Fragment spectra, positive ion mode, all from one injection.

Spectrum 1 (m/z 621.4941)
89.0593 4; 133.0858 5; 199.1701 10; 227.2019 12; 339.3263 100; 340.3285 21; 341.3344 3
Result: Ion C34H69O9+, likely [M+H]+ of C34H68O9; structure open. Estimated probability 0.92. RT 7.2 min.
Peak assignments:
- 339.3263 = C22H43O2+
- 199.1701 = C12H23O2+
Candidates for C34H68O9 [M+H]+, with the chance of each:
- 0.20 CCCCCCCCCCCCCCCCCCCC(=O)OCCOCCOCCOCCOCCOCCOCCO (in silico)
- 0.80 something else

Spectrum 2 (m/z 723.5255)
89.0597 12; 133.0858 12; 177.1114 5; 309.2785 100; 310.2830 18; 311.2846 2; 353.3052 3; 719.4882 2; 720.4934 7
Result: Ion C38H75O12+, likely [M+H]+ of C38H74O12; structure open. Estimated probability 0.95. RT 5.9 min.
Peak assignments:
- 309.2785 = C20H37O2+
- 177.1114 = C8H17O4+
- 133.0858 = C6H13O3+
- 89.0597 = C4H9O2+
Candidates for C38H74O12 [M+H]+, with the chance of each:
- 0.19 CCCCCCCCC=CCCCCCCCC(=O)OCCOCCOCCOCCOCCOCCOCCOCCOCCOCCO (in silico)
- 0.81 something else

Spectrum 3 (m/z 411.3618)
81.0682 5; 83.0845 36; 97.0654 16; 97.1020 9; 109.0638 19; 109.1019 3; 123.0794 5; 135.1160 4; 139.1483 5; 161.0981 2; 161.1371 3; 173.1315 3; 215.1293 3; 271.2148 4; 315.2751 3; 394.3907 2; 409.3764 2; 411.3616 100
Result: Ion C29H47O+, likely [M+H]+ of C29H46O; structure open. Class: Steroids and steroid derivatives. Estimated probability 0.93. RT 9.0 min.
Peak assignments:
- 411.3616 = precursor
- 173.1315 = C13H17+
- 139.1483 = C10H19+
- 135.1160 = C10H15+
- 123.0794 = C8H11O+
- 109.1019 = C8H13+
- 109.0638 = C7H9O+
- 97.1020 = C7H13+
- 97.0654 = C6H9O+
- 83.0845 = C6H11+
Candidates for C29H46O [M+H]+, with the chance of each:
- 0.49 Stigmasta-4,22-dien-3-one, CCC(C=CC(C)C1CCC2C3CCC4=CC(=O)CCC4(C)C3CCC12C)C(C)C
- 0.04 C=C(C)C(C)(C)CCC(C)C1CCC2C3CCC4=CC(=O)CCC4(C)C3CCC12C
- 0.04 CCC(=CCC(C)C)C(C)C1CCC2C3CCC4=CC(=O)CCC4(C)C3CCC12C
- 0.43 something else

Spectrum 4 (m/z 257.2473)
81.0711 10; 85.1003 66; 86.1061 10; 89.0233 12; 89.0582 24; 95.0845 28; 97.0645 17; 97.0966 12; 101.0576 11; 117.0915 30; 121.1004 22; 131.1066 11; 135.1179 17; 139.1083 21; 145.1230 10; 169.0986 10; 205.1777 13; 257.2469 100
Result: Ion C16H33O2+, likely [M+H]+ of C16H32O2; structure open. Class: Fatty Acyls. Estimated probability 0.90. RT 6.5 min.
Peak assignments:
- 257.2469 = precursor
- 145.1230 = C8H17O2+ (loss of C8H16)
- 131.1066 = C7H15O2+ (loss of C9H18)
- 121.1004 = C9H13+ (loss of C7H20O2)
- 117.0915 = C6H13O2+ (loss of C10H20)
- 97.0645 = C6H9O+ (loss of C10H24O)
- 95.0845 = C7H11+ (loss of C9H22O2)
- 85.1003 = C6H13+ (loss of C10H20O2)
Candidates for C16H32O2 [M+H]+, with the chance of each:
- 0.47 Methyl pentadecanoate, CCCCCCCCCCCCCCC(=O)OC
- 0.04 Tetradecyl acetate, CCCCCCCCCCCCCCOC(C)=O
- 0.49 something else

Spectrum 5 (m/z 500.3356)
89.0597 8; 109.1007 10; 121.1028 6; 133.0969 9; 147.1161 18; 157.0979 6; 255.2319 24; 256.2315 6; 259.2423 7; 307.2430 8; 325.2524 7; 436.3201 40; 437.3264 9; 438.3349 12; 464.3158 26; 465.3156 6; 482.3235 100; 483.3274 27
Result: Ion formula C30H46NO5+; adduct and structure open. Estimated probability 0.98. RT 5.0 min.
Peak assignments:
- 482.3235 = C30H44NO4+ (loss of H2O)
- 464.3158 = C30H42NO3+ (loss of 2 H2O)
- 438.3349 = C29H44NO2+ (loss of CH2O3)
- 436.3201 = C29H42NO2+ (loss of CH2O2 + H2O)
- 325.2524 = C23H33O+ (loss of C7H13NO4)
- 307.2430 = C23H31+ (loss of C7H15NO5)
- 259.2423 = C19H31+
- 255.2319 = C16H31O2+
- 147.1161 = C11H15+
- 109.1007 = C8H13+

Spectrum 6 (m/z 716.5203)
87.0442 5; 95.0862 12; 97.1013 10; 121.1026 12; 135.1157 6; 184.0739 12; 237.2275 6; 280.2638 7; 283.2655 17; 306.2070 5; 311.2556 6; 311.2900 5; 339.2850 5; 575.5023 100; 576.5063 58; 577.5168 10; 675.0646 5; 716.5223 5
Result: Ion formula C39H75NO8P+; adduct and structure open. Class: Glycerophospholipids. Estimated probability 0.99. RT 12.0 min.
Peak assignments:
- 716.5223 = precursor
- 577.5168 = C37H69O4+ (loss of C2H6NO4P)
- 576.5063 = C37H68O4+•
- 575.5023 = C37H67O4+ (loss of C2H8NO4P)
- 311.2556 = C19H35O3+
- 306.2070 = C18H28NO3+
- 280.2638 = C18H34NO+
- 184.0739 = C5H15NO4P+
- 135.1157 = C10H15+
- 97.1013 = C7H13+
- 95.0862 = C7H11+
- 87.0442 = C4H7O2+

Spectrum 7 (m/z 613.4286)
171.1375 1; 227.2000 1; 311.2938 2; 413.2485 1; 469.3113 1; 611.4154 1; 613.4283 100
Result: Ion C32H62NaO9+, likely [M+Na]+ of C32H62O9; structure open. Estimated probability 0.94. RT 6.7 min.
Peak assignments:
- 613.4283 = precursor
- 469.3113 = C24H46NaO7+ (loss of C8H16O2)
- 413.2485 = C20H38NaO7+
- 311.2938 = C20H39O2+
- 227.2000 = C14H27O2+
- 171.1375 = C10H19O2+
Candidates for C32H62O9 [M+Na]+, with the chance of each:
- 0.45 CCCCCCCCCCCC(=O)OCCOCCOCCOCCOCCOCCOC(=O)CCCCCCC
- 0.25 CCCCCCCCCCCC(=O)OCCOCCOCCOCCOCCOCCOC(=O)C(CC)CCCC
- 0.30 something else

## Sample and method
Species: Homo sapiens
Acquired on: maXis
Material: feces (swab extract)
Extract: 90% ethanol
Project: AMG 500 09202016
Repository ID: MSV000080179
